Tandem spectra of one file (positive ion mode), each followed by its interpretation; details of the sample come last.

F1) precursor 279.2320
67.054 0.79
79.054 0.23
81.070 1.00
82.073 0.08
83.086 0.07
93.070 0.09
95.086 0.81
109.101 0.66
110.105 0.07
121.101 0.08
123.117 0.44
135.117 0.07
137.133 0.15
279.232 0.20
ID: Ion formula C18H31O2+; adduct and structure open. Likely class: Fatty Acyls. RT = 17.8 min.
Assigned peaks: m/z 67.054 C5H7+ | m/z 79.054 C6H7+ | m/z 81.070 C6H9+ | m/z 83.086 C6H11+ | m/z 93.070 C7H9+ | m/z 95.086 C7H11+ | m/z 109.101 C8H13+ | m/z 121.101 C9H13+ | m/z 123.117 C9H15+ | m/z 135.117 C10H15+ | m/z 137.133 C10H17+ | m/z 279.232 C18H31O2+ precursor

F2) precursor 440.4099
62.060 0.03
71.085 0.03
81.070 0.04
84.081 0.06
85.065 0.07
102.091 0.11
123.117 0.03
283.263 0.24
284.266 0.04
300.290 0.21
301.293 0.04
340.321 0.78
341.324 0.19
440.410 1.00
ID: Ion C27H54NO3+, likely [M+H]+ of C27H53NO3; structure open. Likely class: Fatty Acyls. RT = 17.2 min.
Assigned peaks: m/z 62.060 C2H8NO+ | m/z 81.070 C6H9+ | m/z 84.081 C5H10N+ | m/z 85.065 C5H9O+ | m/z 102.091 C5H12NO+ | m/z 283.263 C18H35O2+ | m/z 300.290 C18H38NO2+ | m/z 340.321 C21H42NO2+ | m/z 440.410 C27H54NO3+ precursor
Possible structures for C27H53NO3 [M+H]+ (probability): CCCCCCCCCCCCCCCC(=O)OCCN1C(C)(C)CC(O)CC1(C)C (in silico) 20% | other 80%

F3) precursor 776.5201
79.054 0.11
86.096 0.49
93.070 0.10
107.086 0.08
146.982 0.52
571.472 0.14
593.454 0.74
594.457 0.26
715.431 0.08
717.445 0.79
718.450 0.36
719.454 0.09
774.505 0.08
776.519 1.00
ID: Lipid PC 34:4 (C42H76NO8P, [M+Na]+); chains and positions are not fixed. RT = 18.3 min.
Assigned peaks: m/z 79.054 C6H7+ | m/z 86.096 C5H12N+ | m/z 93.070 C7H9+ | m/z 107.086 C8H11+ | m/z 146.982 C2H5NaO4P+ | m/z 717.445 C39H67NaO8P+ loss of C3H9N | m/z 776.519 C42H76NNaO8P+ precursor

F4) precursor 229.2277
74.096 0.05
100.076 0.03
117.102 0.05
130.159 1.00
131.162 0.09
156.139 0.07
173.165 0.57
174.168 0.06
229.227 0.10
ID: Ion C13H29N2O+, likely [M+H]+ of C13H28N2O; structure open. RT = 15.0 min.
Assigned peaks: m/z 74.096 C4H12N+ | m/z 117.102 C5H13N2O+ | m/z 130.159 C8H20N+ loss of C5H9NO | m/z 156.139 C9H18NO+ loss of C4H11N | m/z 173.165 C9H21N2O+ loss of C4H8 | m/z 229.227 C13H29N2O+ precursor

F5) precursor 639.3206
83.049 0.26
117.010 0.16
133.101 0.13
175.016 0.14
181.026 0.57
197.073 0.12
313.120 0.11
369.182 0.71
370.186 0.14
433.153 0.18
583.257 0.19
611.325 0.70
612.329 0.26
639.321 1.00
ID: Formula C35H39FN8O3 ([M+H]+), rings plus double bonds: 20. No structure assigned. RT = 17.8 min.
Assigned peaks: m/z 83.049 C5H7O+ | m/z 117.010 C3H2FN2O2+ | m/z 133.101 C10H13+ | m/z 197.073 C9H10FN2O2+ | m/z 583.257 C31H32FN8O3+ loss of C4H8 | m/z 611.325 C34H40FN8O2+ loss of CO | m/z 639.321 C35H40FN8O3+ precursor

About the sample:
Species: Pseudo-nitzschia multistriata
Mass spectrometer: Bruker Daltonics maXis series
Material: cell pellet endo-metabolites
Medium: artificial sea water
Title: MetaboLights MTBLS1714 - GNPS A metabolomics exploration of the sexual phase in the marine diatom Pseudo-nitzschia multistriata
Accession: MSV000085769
